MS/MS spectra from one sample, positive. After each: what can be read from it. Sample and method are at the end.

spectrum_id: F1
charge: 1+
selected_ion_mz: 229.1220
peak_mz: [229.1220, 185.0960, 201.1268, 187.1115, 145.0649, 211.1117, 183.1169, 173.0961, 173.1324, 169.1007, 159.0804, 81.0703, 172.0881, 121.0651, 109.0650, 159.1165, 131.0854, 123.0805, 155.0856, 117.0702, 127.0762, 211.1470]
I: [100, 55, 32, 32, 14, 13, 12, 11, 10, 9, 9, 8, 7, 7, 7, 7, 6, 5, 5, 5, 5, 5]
The ion is C15H17O2+. Estimated probability 1.00. tR 4.0 min.
Annotated peaks: 229.1220 = C15H17O2+ (precursor); 211.1117 = C15H15O+ (H2O lost); 201.1268 = C14H17O+ (CO lost); 187.1115 = C13H15O+ (C2H2O lost); 185.0960 = C13H13O+ (C2H4O lost); 183.1169 = C14H15+ (CH2O2 lost); 173.1324 = C13H17+ (C2O2 lost); 173.0961 = C12H13O+ (C3H4O lost); 172.0881 = C12H12O+•; 169.1007 = C13H13+ (C2H4O2 lost); 159.1165 = C12H15+ (C3H2O2 lost); 159.0804 = C11H11O+ (C4H6O lost); 155.0856 = C12H11+ (C3H6O2 lost); 145.0649 = C10H9O+ (C5H8O lost); 131.0854 = C10H11+ (C5H6O2 lost); 127.0762 = C7H11O2+; 123.0805 = C8H11O+; 121.0651 = C8H9O+; 117.0702 = C9H9+; 109.0650 = C7H9O+; 81.0703 = C6H9+

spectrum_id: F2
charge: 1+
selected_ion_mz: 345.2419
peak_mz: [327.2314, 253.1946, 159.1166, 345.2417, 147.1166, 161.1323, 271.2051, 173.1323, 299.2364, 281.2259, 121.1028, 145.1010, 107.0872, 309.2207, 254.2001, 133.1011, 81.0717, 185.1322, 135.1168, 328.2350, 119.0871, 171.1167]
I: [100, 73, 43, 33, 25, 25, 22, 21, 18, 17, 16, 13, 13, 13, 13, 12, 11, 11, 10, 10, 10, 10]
The ion is C22H33O3+. Estimated probability 1.00. tR 4.0 min.
Candidates, with the chance of each: Dinorhyocholic acid, CC(C(=O)O)C1CCC2C3C(O)C(O)C4CC(O)CCC4(C)C3CCC12C as [M+H-2H2O]+ 0.17; CC1C(=O)OC2CC3C4CCC5CC6OC6CC5(C)C4CCC3(C)C21 as [M+H]+ 0.09; CC1C(=O)OC2CC3C4CCC5CC(O)C(O)CC5(C)C4CCC3(C)C21 as [M+H-H2O]+ 0.07; CC(C(=O)O)C1CCC2C3CC(=O)C45CC4CCC5(C)C3CCC12C as [M+H]+ 0.04; CC1C(=O)OC2CC3C4CCC5CC(=O)CCC5(C)C4CCC3(C)C21 as [M+H]+ 0.04; something else 0.59
Annotated peaks: 345.2417 = C22H33O3+ (precursor); 327.2314 = C22H31O2+ (H2O lost); 309.2207 = C22H29O+ (2 H2O lost); 299.2364 = C21H31O+ (CH2O2 lost); 281.2259 = C21H29+ (CH2O2 + H2O lost); 271.2051 = C19H27O+ (C3H6O2 lost); 253.1946 = C19H25+ (C3H8O3 lost); 185.1322 = C14H17+; 173.1323 = C13H17+; 171.1167 = C13H15+; 161.1323 = C12H17+; 159.1166 = C12H15+; 147.1166 = C11H15+; 145.1010 = C11H13+; 135.1168 = C10H15+; 133.1011 = C10H13+

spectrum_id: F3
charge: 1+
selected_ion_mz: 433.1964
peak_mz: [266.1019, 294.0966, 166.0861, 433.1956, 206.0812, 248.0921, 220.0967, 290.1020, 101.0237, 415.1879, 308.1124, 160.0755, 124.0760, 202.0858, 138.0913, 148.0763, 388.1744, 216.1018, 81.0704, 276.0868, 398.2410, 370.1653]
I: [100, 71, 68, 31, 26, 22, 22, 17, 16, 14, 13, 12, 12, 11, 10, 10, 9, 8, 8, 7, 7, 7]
The ion is C22H29N2O7+. Estimated probability 0.98. tR 3.9 min.
Annotated peaks: 433.1956 = C22H29N2O7+ (precursor); 415.1879 = C22H27N2O6+ (H2O lost); 370.1653 = C21H24NO5+ (CH5NO2 lost); 308.1124 = C15H18NO6+; 294.0966 = C14H16NO6+; 290.1020 = C15H16NO5+; 276.0868 = C14H14NO5+; 266.1019 = C13H16NO5+; 248.0921 = C13H14NO4+; 220.0967 = C12H14NO3+; 216.1018 = C13H14NO2+; 206.0812 = C11H12NO3+; 202.0858 = C12H12NO2+; 166.0861 = C9H12NO2+; 160.0755 = C10H10NO+; 148.0763 = C9H10NO+; 138.0913 = C8H12NO+; 124.0760 = C7H10NO+; 101.0237 = C4H5O3+; 81.0704 = C6H9+

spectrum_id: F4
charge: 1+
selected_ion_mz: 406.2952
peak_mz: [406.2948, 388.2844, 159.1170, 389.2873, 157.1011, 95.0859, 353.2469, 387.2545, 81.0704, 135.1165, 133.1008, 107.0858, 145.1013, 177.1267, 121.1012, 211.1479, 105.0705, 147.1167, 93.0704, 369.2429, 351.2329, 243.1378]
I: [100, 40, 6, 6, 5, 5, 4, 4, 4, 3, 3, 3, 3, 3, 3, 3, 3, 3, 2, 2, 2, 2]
The ion is C24H40NO4+. Likely class: Steroids and steroid derivatives. Estimated probability 0.99. tR 3.8 min.
Annotated peaks: 406.2948 = C24H40NO4+ (precursor); 388.2844 = C24H38NO3+ (H2O lost); 353.2469 = C24H33O2+ (2 H2O + NH3 lost); 211.1479 = C16H19+; 177.1267 = C12H17O+; 159.1170 = C12H15+; 157.1011 = C12H13+; 147.1167 = C11H15+; 145.1013 = C11H13+; 135.1165 = C10H15+; 133.1008 = C10H13+; 121.1012 = C9H13+; 107.0858 = C8H11+; 105.0705 = C8H9+; 95.0859 = C7H11+; 93.0704 = C7H9+; 81.0704 = C6H9+

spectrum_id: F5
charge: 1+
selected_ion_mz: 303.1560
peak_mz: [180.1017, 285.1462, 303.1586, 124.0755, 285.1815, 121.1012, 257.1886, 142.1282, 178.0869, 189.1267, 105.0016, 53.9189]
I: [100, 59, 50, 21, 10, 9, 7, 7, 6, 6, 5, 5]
C14H19N6O2+ fits the precursor and fragments; [M+H]+ of C14H18N6O2. Structure not assigned. tR 4.1 min.
Annotated peaks: 303.1586 = C14H19N6O2+ (precursor); 285.1462 = C14H17N6O+ (H2O lost); 180.1017 = C10H14NO2+; 178.0869 = C10H12NO2+; 124.0755 = C7H10NO+; 121.1012 = C9H13+

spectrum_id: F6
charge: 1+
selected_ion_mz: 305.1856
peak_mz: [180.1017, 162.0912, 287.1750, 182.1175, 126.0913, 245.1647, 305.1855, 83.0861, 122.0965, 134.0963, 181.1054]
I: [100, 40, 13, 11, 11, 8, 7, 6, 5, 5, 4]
Ion formula probably C17H25N2O3+. This ion alone may not settle the call. Estimated probability 0.69. tR 3.9 min.
Annotated peaks: 305.1855 = C17H25N2O3+ (precursor); 287.1750 = C17H23N2O2+ (H2O lost); 245.1647 = C15H21N2O+ (C2H4O2 lost); 182.1175 = C10H16NO2+; 180.1017 = C10H14NO2+; 162.0912 = C10H12NO+; 134.0963 = C9H12N+; 126.0913 = C7H12NO+; 122.0965 = C8H12N+; 83.0861 = C6H11+

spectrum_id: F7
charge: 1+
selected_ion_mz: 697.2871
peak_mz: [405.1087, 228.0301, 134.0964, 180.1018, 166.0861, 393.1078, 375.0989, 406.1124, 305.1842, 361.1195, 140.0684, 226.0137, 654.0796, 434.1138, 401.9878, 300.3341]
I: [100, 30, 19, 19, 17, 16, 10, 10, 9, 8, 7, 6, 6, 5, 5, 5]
Not annotated. tR 4.0 min.

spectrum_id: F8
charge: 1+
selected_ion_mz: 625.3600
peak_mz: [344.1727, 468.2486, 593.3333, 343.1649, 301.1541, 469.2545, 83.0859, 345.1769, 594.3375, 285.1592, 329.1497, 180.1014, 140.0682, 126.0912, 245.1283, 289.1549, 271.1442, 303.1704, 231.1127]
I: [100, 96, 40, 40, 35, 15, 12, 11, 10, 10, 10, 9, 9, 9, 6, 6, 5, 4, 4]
C34H49N4O7+; most likely C34H48N4O7 as [M+H]+. No structure assigned. Likely class: Tetrapyrroles and derivatives. Estimated probability 0.97. tR 3.8 min.
Annotated peaks: 593.3333 = C33H45N4O6+ (CH4O lost); 468.2486 = C26H34N3O5+; 344.1727 = C19H24N2O4+•; 343.1649 = C19H23N2O4+; 329.1497 = C18H21N2O4+; 303.1704 = C17H23N2O3+; 301.1541 = C17H21N2O3+; 289.1549 = C16H21N2O3+; 285.1592 = C17H21N2O2+; 271.1442 = C16H19N2O2+; 245.1283 = C14H17N2O2+; 231.1127 = C13H15N2O2+; 180.1014 = C10H14NO2+; 126.0912 = C7H12NO+; 83.0859 = C6H11+

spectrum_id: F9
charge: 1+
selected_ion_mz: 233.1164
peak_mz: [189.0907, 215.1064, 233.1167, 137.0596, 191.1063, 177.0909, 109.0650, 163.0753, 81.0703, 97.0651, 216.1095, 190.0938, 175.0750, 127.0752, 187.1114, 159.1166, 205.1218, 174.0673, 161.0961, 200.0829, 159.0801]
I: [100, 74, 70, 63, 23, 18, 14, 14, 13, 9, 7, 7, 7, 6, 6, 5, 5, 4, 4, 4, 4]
The ion is C14H17O3+. Estimated probability 1.00. tR 3.9 min.
Annotated peaks: 233.1167 = C14H17O3+ (precursor); 215.1064 = C14H15O2+ (H2O lost); 205.1218 = C13H17O2+ (CO lost); 191.1063 = C12H15O2+ (C2H2O lost); 189.0907 = C12H13O2+ (C2H4O lost); 187.1114 = C13H15O+ (CH2O2 lost); 177.0909 = C11H13O2+ (C3H4O lost); 175.0750 = C11H11O2+ (C3H6O lost); 163.0753 = C10H11O2+ (C4H6O lost); 161.0961 = C11H13O+ (C3H4O2 lost); 159.1166 = C12H15+ (C2H2O3 lost); 159.0801 = C11H11O+ (C3H6O2 lost); 137.0596 = C8H9O2+ (C6H8O lost); 127.0752 = C7H11O2+; 109.0650 = C7H9O+; 97.0651 = C6H9O+; 81.0703 = C6H9+

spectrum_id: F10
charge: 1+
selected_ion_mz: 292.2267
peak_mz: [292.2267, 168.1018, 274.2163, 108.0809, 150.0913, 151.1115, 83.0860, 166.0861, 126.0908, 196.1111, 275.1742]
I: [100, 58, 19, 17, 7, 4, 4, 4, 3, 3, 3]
The ion is C18H30NO2+. Estimated probability 0.99. tR 4.0 min.
Annotated peaks: 292.2267 = C18H30NO2+ (precursor); 274.2163 = C18H28NO+ (H2O lost); 168.1018 = C9H14NO2+; 166.0861 = C9H12NO2+; 151.1115 = C10H15O+; 150.0913 = C9H12NO+; 126.0908 = C7H12NO+; 108.0809 = C7H10N+; 83.0860 = C6H11+

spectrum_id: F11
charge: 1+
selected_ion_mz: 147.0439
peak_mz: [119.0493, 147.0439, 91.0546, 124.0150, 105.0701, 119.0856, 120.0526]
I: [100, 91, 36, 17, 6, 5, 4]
The ion is C9H7O2+. Estimated probability 1.00. tR 3.8 min.
Annotated peaks: 147.0439 = C9H7O2+ (precursor); 119.0493 = C8H7O+ (CO lost); 91.0546 = C7H7+ (C2O2 lost)

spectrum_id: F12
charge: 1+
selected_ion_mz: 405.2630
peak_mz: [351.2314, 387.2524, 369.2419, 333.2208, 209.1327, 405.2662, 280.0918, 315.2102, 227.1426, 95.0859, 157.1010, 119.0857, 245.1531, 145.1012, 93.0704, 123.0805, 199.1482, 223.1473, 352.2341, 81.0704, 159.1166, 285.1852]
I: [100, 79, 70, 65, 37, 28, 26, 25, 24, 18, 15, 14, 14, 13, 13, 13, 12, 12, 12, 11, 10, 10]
C24H37O5+; most likely C24H36O5 as [M+H]+. No structure assigned. Estimated probability 0.83. tR 4.0 min.
Candidates for C24H36O5 [M+H]+, with the chance of each: 12alpha-hydroxy-3,7-diketocholanic acid, CC(CCC(=O)O)C1CCC2C3C(=O)CC4CC(=O)CCC4(C)C3CC(O)C12C 0.15; 3alpha,12alpha-Dihydroxy-6-oxo-5beta-chol-7-en-24-oic Acid, CC(CCC(=O)O)C1CCC2C3=CC(=O)C4CC(O)CCC4(C)C3CC(O)C21C 0.09; 6,7-diketolithocholic acid, CC(CCC(=O)O)C1CCC2C3C(=O)C(=O)C4CC(O)CCC4(C)C3CCC12C 0.04; 3alpha-Hydroxy-1,7-dioxo-5beta-cholan-24-oic Acid, CC(CCC(=O)O)C1CCC2C3C(=O)CC4CC(O)CC(=O)C4(C)C3CCC12C 0.04; 2beta,3beta-Dihydroxy-6-oxo-5alpha-chol-7-en-24-oic acid, CC(CCC(=O)O)C1CCC2C3=CC(=O)C4CC(O)C(O)CC4(C)C3CCC21C 0.03; something else 0.65
Annotated peaks: 405.2662 = C24H37O5+ (precursor); 387.2524 = C24H35O4+ (H2O lost); 369.2419 = C24H33O3+ (2 H2O lost); 351.2314 = C24H31O2+ (3 H2O lost); 333.2208 = C24H29O+ (H8O4 lost); 315.2102 = C24H27+ (H10O5 lost); 285.1852 = C19H25O2+; 245.1531 = C16H21O2+; 227.1426 = C16H19O+; 209.1327 = C16H17+; 199.1482 = C15H19+; 159.1166 = C12H15+; 157.1010 = C12H13+; 145.1012 = C11H13+; 123.0805 = C8H11O+; 119.0857 = C9H11+; 95.0859 = C7H11+; 93.0704 = C7H9+; 81.0704 = C6H9+

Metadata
Organism or sample type: Rattus norvegicus
Acquired on: Q Exactive
Run details: material: feces; sleep: ad libitum; latitude and longitude as deposited: 42.06 N, 87.67 W; extract: methanol-water methanol-water (1:1); method: C18 reverse phase, positive mode, Q Exactive; time: time point 3; treatment: control diet; strain: Sprague Dawley
Data set: ONR Primary - Stool and Plasma
